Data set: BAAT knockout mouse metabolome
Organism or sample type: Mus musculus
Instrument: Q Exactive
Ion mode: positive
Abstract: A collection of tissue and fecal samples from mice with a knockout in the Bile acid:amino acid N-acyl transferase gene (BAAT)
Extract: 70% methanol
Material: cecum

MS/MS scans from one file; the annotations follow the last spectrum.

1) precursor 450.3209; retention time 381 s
• 414.3001 → 100 <C26H40NO3+ (2 H2O lost)>
• 76.0393 → 23 <C2H6NO2+>
• 81.0698 → 18 <C6H9+>
• 119.0855 → 18 <C9H11+>
• 107.0855 → 17 <C8H11+>
• 339.2679 → 17 <C24H35O+>
• 95.0854 → 16 <C7H11+>
• 93.0699 → 16 <C7H9+>
• 321.2577 → 14 <C24H33+>
• 133.1012 → 14 <C10H13+>
• 135.1169 → 14 <C10H15+>
• 109.1012 → 14 <C8H13+>
• 147.1169 → 14 <C11H15+>
• 201.1638 → 13 <C15H21+>
• 67.0543 → 12 <C5H7+>
• 91.0540 → 11 <C7H7+>
• 161.1323 → 11 <C12H17+>
• 145.1010 → 10 <C11H13+>
• 159.1171 → 10 <C12H15+>
• 55.0544 → 10 <C4H7+>
• 105.0699 → 10 <C8H9+>
• 211.1468 → 10
2) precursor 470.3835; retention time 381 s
• 381.3144 → 100 <C27H41O+ (H11NO4 lost)>
• 399.3245 → 79 <C27H43O2+ (H9NO3 lost)>
• 417.3349 → 61 <C27H45O3+ (2 H2O + NH3 lost)>
• 104.1070 → 41
• 109.1010 → 28 <C8H13+>
• 81.0699 → 24 <C6H9+>
• 145.1010 → 24 <C11H13+>
• 67.0542 → 19 <C5H7+>
• 107.0853 → 18 <C8H11+>
• 119.0854 → 16 <C9H11+>
• 93.0699 → 16 <C7H9+>
• 95.0855 → 15 <C7H11+>
• 133.1010 → 14 <C10H13+>
• 131.0858 → 14 <C10H11+>
• 159.1167 → 13 <C12H15+>
• 86.0963 → 13
• 69.0698 → 13 <C5H9+>
• 213.1636 → 13 <C16H21+>
• 363.3034 → 13
• 105.0698 → 12 <C8H9+>
• 147.1164 → 12 <C11H15+>
• 161.1319 → 12 <C12H17+>
3) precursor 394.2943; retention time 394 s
• 341.2468 → 100 <C23H33O2+ (2 H2O + NH3 lost)>
• 359.2576 → 73
• 323.2368 → 34 <C23H31O+ (H9NO3 lost)>
• 81.0698 → 16 <C6H9+>
• 394.2935 → 13 <precursor>
• 107.0855 → 13 <C8H11+>
• 93.0699 → 13 <C7H9+>
• 145.1012 → 13 <C11H13+>
• 95.0855 → 13 <C7H11+>
• 199.1481 → 12 <C15H19+>
• 313.2518 → 12
• 147.1168 → 12 <C11H15+>
• 171.1173 → 11 <C13H15+>
• 119.0855 → 11 <C9H11+>
• 133.1012 → 10 <C10H13+>
• 173.1331 → 9 <C13H17+>
• 305.2268 → 9 <C23H29+ (H11NO4 lost)>
• 105.0700 → 9 <C8H9+>
• 123.0801 → 9 <C8H11O+>
• 121.1009 → 8 <C9H13+>
• 271.2048 → 8
• 109.1012 → 8
4) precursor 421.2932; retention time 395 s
• 353.2463 → 100 <C24H33O2+ (CH8O3 lost)>
• 335.2367 → 41 <C24H31O+ (CH10O4 lost)>
• 307.2411 → 40 <C23H31+>
• 243.1371 → 37
• 105.0699 → 36 <C8H9+>
• 213.1634 → 29 <C16H21+>
• 385.2734 → 26 <C25H37O3+ (2 H2O lost)>
• 149.0961 → 26 <C10H13O+>
• 145.1014 → 25 <C11H13+>
• 367.2626 → 24 <C25H35O2+ (3 H2O lost)>
• 197.1324 → 23 <C15H17+>
• 403.2913 → 23
• 371.2568 → 23 <C24H35O3+ (CH6O2 lost)>
• 95.0855 → 23 <C7H11+>
• 119.0857 → 22 <C9H11+>
• 121.1012 → 22 <C9H13+>
• 107.0854 → 21 <C8H11+>
• 81.0698 → 20 <C6H9+>
• 147.1167 → 20 <C11H15+>
• 199.1475 → 19 <C15H19+>
• 157.1014 → 18 <C12H13+>
• 91.0542 → 17 <C7H7+>
5) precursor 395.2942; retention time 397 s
• 395.2940 → 100 <precursor>
• 143.0856 → 48 <C11H11+>
• 169.1008 → 32 <C13H13+>
• 377.2819 → 26
• 145.1014 → 25 <C11H13+>
• 313.2163 → 22 <C21H29O2+ (C6H10 lost)>
• 225.1630 → 21 <C17H21+>
• 171.1167 → 16 <C13H15+>
• 197.1319 → 15 <C15H17+>
• 95.0854 → 14 <C7H11+>
• 183.1168 → 14 <C14H15+>
• 81.0699 → 14 <C6H9+>
• 157.1013 → 14 <C12H13+>
• 295.2054 → 12 <C21H27O+>
• 287.2006 → 12 <C19H27O2+>
• 55.0545 → 10 <C4H7+>
• 159.1163 → 10 <C12H15+>
• 155.0855 → 10 <C12H11+>
• 107.0855 → 9 <C8H11+>
• 109.1014 → 9 <C8H13+>
• 195.1168 → 9 <C15H15+>
• 93.0700 → 9 <C7H9+>
6) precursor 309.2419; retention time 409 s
• 277.2160 → 100 <C18H29O2+ (CH4O lost)>
• 81.0698 → 58 <C6H9+>
• 67.0542 → 57 <C5H7+>
• 121.1011 → 54 <C9H13+>
• 93.0698 → 46 <C7H9+>
• 95.0854 → 41 <C7H11+>
• 135.1168 → 39 <C10H15+>
• 309.2426 → 37 <precursor>
• 79.0542 → 29 <C6H7+>
• 107.0855 → 23 <C8H11+>
• 55.0544 → 22 <C4H7+>
• 69.0699 → 20 <C5H9+>
• 133.1011 → 18 <C10H13+>
• 83.0854 → 17 <C6H11+>
• 151.1120 → 16 <C10H15O+>
• 105.0697 → 13 <C8H9+>
• 259.2049 → 12 <C18H27O+ (CH6O2 lost)>
• 109.1013 → 12 <C8H13+>
• 119.0856 → 12 <C9H11+>
• 147.1167 → 10 <C11H15+>
• 97.1011 → 10 <C7H13+>
• 149.1326 → 10 <C11H17+>
7) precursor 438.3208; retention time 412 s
• 385.2726 → 100 <C25H37O3+ (2 H2O + NH3 lost)>
• 335.2364 → 15 <C24H31O+>
• 438.3195 → 11 <precursor>
• 353.2469 → 11 <C24H33O2+ (CH11NO3 lost)>
• 95.0856 → 11 <C7H11+>
• 367.2619 → 10 <C25H35O2+ (H9NO3 lost)>
• 81.0698 → 9 <C6H9+>
• 157.1011 → 8 <C12H13+>
• 119.0854 → 8 <C9H11+>
• 107.0853 → 7 <C8H11+>
• 145.1012 → 7 <C11H13+>
• 115.0753 → 6 <C6H11O2+>
• 197.1319 → 6 <C15H17+>
• 159.1167 → 6 <C12H15+>
• 93.0699 → 6 <C7H9+>
• 185.1323 → 6 <C14H17+>
• 55.0544 → 6 <C4H7+>
• 211.1478 → 6 <C16H19+>
• 169.1012 → 6 <C13H13+>
• 183.1165 → 6 <C14H15+>
• 199.1477 → 5 <C15H19+>
• 227.1426 → 5 <C16H19O+>
8) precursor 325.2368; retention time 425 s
• 307.2264 → 100 <C19H31O3+ (H2O lost)>
• 165.1272 → 45 <C11H17O+>
• 289.2158 → 41 <C19H29O2+ (2 H2O lost)>
• 71.0854 → 28 <C5H11+>
• 81.0699 → 27 <C6H9+>
• 109.0649 → 27 <C7H9O+>
• 95.0854 → 21 <C7H11+>
• 261.2199 → 18
• 99.0805 → 17 <C6H11O+>
• 69.0699 → 16 <C5H9+>
• 93.0700 → 16 <C7H9+>
• 55.0545 → 15 <C4H7+>
• 67.0544 → 14 <C5H7+>
• 107.0854 → 12 <C8H11+>
• 79.0541 → 12 <C6H7+>
• 181.1591 → 12 <C12H21O+>
• 105.0697 → 10 <C8H9+>
• 95.0489 → 9 <C6H7O+>
• 121.1011 → 8 <C9H13+>
• 121.0649 → 8 <C8H9O+>
• 109.1009 → 8 <C8H13+>
• 91.0542 → 7 <C7H7+>
9) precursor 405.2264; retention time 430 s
• 183.0650 → 100 <C9H11O4+>
• 95.0855 → 47 <C7H11+>
• 81.0698 → 30 <C6H9+>
• 109.1013 → 27 <C8H13+>
• 107.0856 → 25 <C8H11+>
• 387.2166 → 24 <C23H31O5+ (H2O lost)>
• 223.1702 → 22
• 93.0698 → 19 <C7H9+>
• 217.0856 → 17 <C13H13O3+>
• 137.0602 → 14 <C8H9O2+>
• 133.1007 → 13 <C10H13+>
• 221.0807 → 13 <C12H13O4+>
• 67.0543 → 13 <C5H7+>
• 79.0542 → 12 <C6H7+>
• 55.0545 → 12 <C4H7+>
• 155.0710 → 11 <C8H11O3+>
• 405.2246 → 10 <precursor>
• 105.0696 → 10 <C8H9+>
• 91.0539 → 10 <C7H7+>
• 151.1115 → 10 <C10H15O+>
• 231.1023 → 10 <C14H15O3+>
• 271.1324 → 10 <C17H19O3+>
10) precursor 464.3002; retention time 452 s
• 197.0808 → 100 <C10H13O4+>
• 81.0698 → 14 <C6H9+>
• 401.2299 → 12
• 109.1015 → 12 <C8H13+>
• 263.1262 → 10
• 107.0857 → 9 <C8H11+>
• 135.1172 → 8 <C10H15+>
• 444.0714 → 8
• 231.1019 → 8 <C14H15O3+>
• 118.9704 → 7
• 337.2174 → 7
• 93.0700 → 7 <C7H9+>
• 145.0336 → 7
• 119.0856 → 7 <C9H11+>
• 117.9075 → 7
• 55.0543 → 7 <C4H7+>
• 99.8750 → 7
• 156.0611 → 6
• 154.0616 → 6
11) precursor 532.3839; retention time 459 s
• 57.0701 → 100 <C4H9+>
• 89.0596 → 93
• 515.3564 → 59 <C28H51O8+ (NH3 lost)>
• 133.0857 → 50
• 491.2661 → 43
• 104.1069 → 40
• 403.2317 → 35 <C20H35O8+>
• 121.0648 → 32 <C8H9O+>
• 177.1120 → 25
• 277.2153 → 23 <C18H29O2+>
• 233.1889 → 19 <C16H25O+>
• 165.0911 → 16 <C10H13O2+>
• 91.0631 → 16
• 147.0800 → 13 <C10H11O+>
• 119.0852 → 13 <C9H11+>
• 69.0700 → 10 <C5H9+>
• 93.0704 → 9 <C7H9+>
• 107.0704 → 9 <C4H11O3+>
• 221.1360 → 9
• 95.0856 → 9 <C7H11+>
• 105.0701 → 8 <C8H9+>
• 95.0490 → 8 <C6H7O+>
12) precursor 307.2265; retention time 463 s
• 307.2268 → 100 <precursor>
• 123.0802 → 42 <C8H11O+>
• 81.0698 → 21 <C6H9+>
• 179.1427 → 16 <C12H19O+>
• 151.1117 → 11 <C10H15O+>
• 55.0545 → 11 <C4H7+>
• 69.0699 → 11 <C5H9+>
• 95.0854 → 9 <C7H11+>
• 83.0855 → 9 <C6H11+>
• 109.0651 → 9 <C7H9O+>
• 149.0959 → 7 <C10H13O+>
• 135.0802 → 7 <C9H11O+>
• 275.1982 → 7
• 109.1010 → 6 <C8H13+>
• 93.0700 → 6 <C7H9+>
• 107.0856 → 6 <C8H11+>
• 251.1646 → 5 <C15H23O3+ (C4H8 lost)>
• 119.0853 → 5 <C9H11+>
• 67.0541 → 5 <C5H7+>
• 133.1007 → 5 <C10H13+>
• 121.1015 → 4 <C9H13+>
• 141.0911 → 4 <C8H13O2+>
13) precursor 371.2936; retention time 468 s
• 371.2937 → 100 <precursor>
• 81.0698 → 39 <C6H9+>
• 95.0855 → 36 <C7H11+>
• 107.0855 → 31 <C8H11+>
• 93.0698 → 28 <C7H9+>
• 67.0542 → 23 <C5H7+>
• 109.1012 → 23 <C8H13+>
• 119.0854 → 22 <C9H11+>
• 133.1010 → 22 <C10H13+>
• 105.0700 → 21 <C8H9+>
• 135.1168 → 21 <C10H15+>
• 121.1010 → 19 <C9H13+>
• 147.1164 → 18 <C11H15+>
• 149.1320 → 14 <C11H17+>
• 79.0541 → 13 <C6H7+>
• 161.1320 → 13 <C12H17+>
• 215.1791 → 13 <C16H23+>
• 55.0545 → 13 <C4H7+>
• 145.1015 → 12 <C11H13+>
• 235.1694 → 11 <C15H23O2+>
• 339.2690 → 10 <C24H35O+ (CH4O lost)>
• 159.1161 → 10 <C12H15+>
14) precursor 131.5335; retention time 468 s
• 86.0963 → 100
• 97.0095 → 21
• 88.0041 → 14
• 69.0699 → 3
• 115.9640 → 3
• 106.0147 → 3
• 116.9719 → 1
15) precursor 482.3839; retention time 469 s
• 411.3249 → 100 <C28H43O2+ (H9NO3 lost)>
• 104.1069 → 60
• 429.3363 → 58 <C28H45O3+ (2 H2O + NH3 lost)>
• 86.0967 → 19
• 159.1172 → 18 <C12H15+>
• 95.0859 → 16 <C7H11+>
• 147.1175 → 15 <C11H15+>
• 133.1011 → 15 <C10H13+>
• 81.0700 → 14 <C6H9+>
• 119.0859 → 14 <C9H11+>
• 145.1016 → 13 <C11H13+>
• 105.0704 → 12 <C8H9+>
• 213.1642 → 12 <C16H21+>
• 107.0857 → 11 <C8H11+>
• 93.0700 → 11 <C7H9+>
• 184.0731 → 10
• 97.1014 → 10 <C7H13+>
• 241.1944 → 9 <C18H25+>
• 124.9999 → 9
• 55.0544 → 8 <C4H7+>
• 131.0857 → 8 <C10H11+>
• 379.2973 → 8
16) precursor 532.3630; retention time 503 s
• 197.0807 → 100 <C10H13O4+>
• 104.1070 → 25
• 95.0854 → 16 <C7H11+>
• 532.3686 → 12 <precursor>
• 473.3020 → 11
• 81.0697 → 11 <C6H9+>
• 237.1118 → 10 <C13H17O4+>
• 93.0698 → 10 <C7H9+>
• 109.1011 → 9 <C8H13+>
• 154.0613 → 8
• 209.1552 → 7
• 438.0466 → 7
• 95.0491 → 6 <C6H7O+>
• 416.4956 → 6
17) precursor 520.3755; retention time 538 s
• 348.3616 → 100 <C24H46N+>
• 520.3784 → 99 <precursor>
• 366.3717 → 63 <C24H48NO+>
• 502.3652 → 60 <C27H53NO5P+ (H2O lost)>
• 184.0729 → 40 <C5H15NO4P+>
• 104.1072 → 30 <C5H14NO+>
• 84.0810 → 18 <C5H10N+>
• 86.0965 → 16 <C5H12N+>
• 55.0545 → 14 <C4H7+>
• 81.0700 → 13 <C6H9+>
• 446.3430 → 12
• 67.0545 → 11 <C5H7+>
• 477.3283 → 11
• 70.0654 → 10 <C4H8N+>
• 348.3988 → 10
• 155.0103 → 10 <C3H8O5P+>
• 95.0855 → 9 <C7H11+>
• 142.0259 → 8 <C2H9NO4P+>
• 98.9844 → 8 <H4O4P+>
• 69.0698 → 7 <C5H9+>
• 225.8186 → 7
• 91.0627 → 7

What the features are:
1 (450.3209): C26H43NO5, seen as [M+H]+. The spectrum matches Glycoursodeoxycholic acid, CC12CCC(O)CC1CC(O)C1C2CCC2(C)C(C(C)CCC(=O)NCC(=O)O)CCC12 (MSI level 2). Alternative with the same formula: glycodeoxycholic acid (CC(CCC(=O)NCC(=O)O)C1CCC2C3CCC4CC(O)CCC4(C)C3CC(O)C12C).
2 (470.3835): Composition C27H52NO5+; not identified further.
3 (394.2943): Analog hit: 3-Dehydrocholic acid | CC(CCC(=O)O)C1CCC2C3C(O)CC4CC(=O)CCC4(C)C3CC(O)C12C | [M+NH4]+ | delta -30.0106 | -CH2O. Ion C23H40NO4+, neutral C23H36O4. Treat the relationship as a lead only.
4 (421.2932): [M+H]+ of C25H40O5: COC(=O)CCC(C)C1CCC2C3C(O)CC4CC(O)CCC4(C)C3CC(=O)C12C, or an isomer much like it. Class: Steroids and steroid derivatives.
Chance of each structure for C25H40O5 [M+H]+: 34% COC(=O)CCC(C)C1CCC2C3C(O)CC4CC(O)CCC4(C)C3CC(=O)C12C | 10% COC(=O)CCC(C)C1CCC2C3CCC4CC(O)CCC4(C)C3C(O)C(=O)C12C | 3% COC1CCC2(C)C(C1)CC(O)C1C2CC(=O)C2(C)C(C(C)CCC(=O)O)CCC12 (in silico) | 53% other
5 (395.2942): Composition C27H39O2+; not identified further. Class: Steroids and steroid derivatives.
6 (309.2419): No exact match. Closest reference: FA 18:3;O ([M+H]+ 295.2268), shifted by +14.0157 (+CH2). Formula C19H32O3, [M+H]+. Likely change: one more CH2 (methylated form or homolog). The formula is firmer than the structure.
7 (438.3208): Composition C25H44NO5+; not identified further. Class: Steroids and steroid derivatives.
8 (325.2368): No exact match. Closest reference: FA 18:2;O ([M+H]+ 297.2424), shifted by +27.9949 (+CO). So [M+H]+ of C19H32O4. The link is tentative.
9 (405.2264): Composition C23H33O6+; not identified further.
10 (464.3002): Composition C26H42NO6+; not identified further. Class: Prenol lipids.
11 (532.3839): Composition C28H54NO8+; not identified further. Class: Benzene and substituted derivatives.
12 (307.2265): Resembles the [M+H-H2O]+ spectrum of FA 18:3;O (m/z 277.2162); the precursor differs by +CH2O. Ion formula C19H31O3+. The formula is firmer than the structure.
13 (371.2936): Composition C25H39O2+; not identified further. Class: Steroids and steroid derivatives.
14 (131.5335): Unassigned.
15 (482.3839): Composition C28H52NO5+; not identified further. Class: Steroids and steroid derivatives.
16 (532.3630): Composition C31H50NO6+; not identified further. Class: Prenol lipids.
17 (520.3755): Composition C27H55NO6P+; not identified further. Class: Glycerophospholipids.
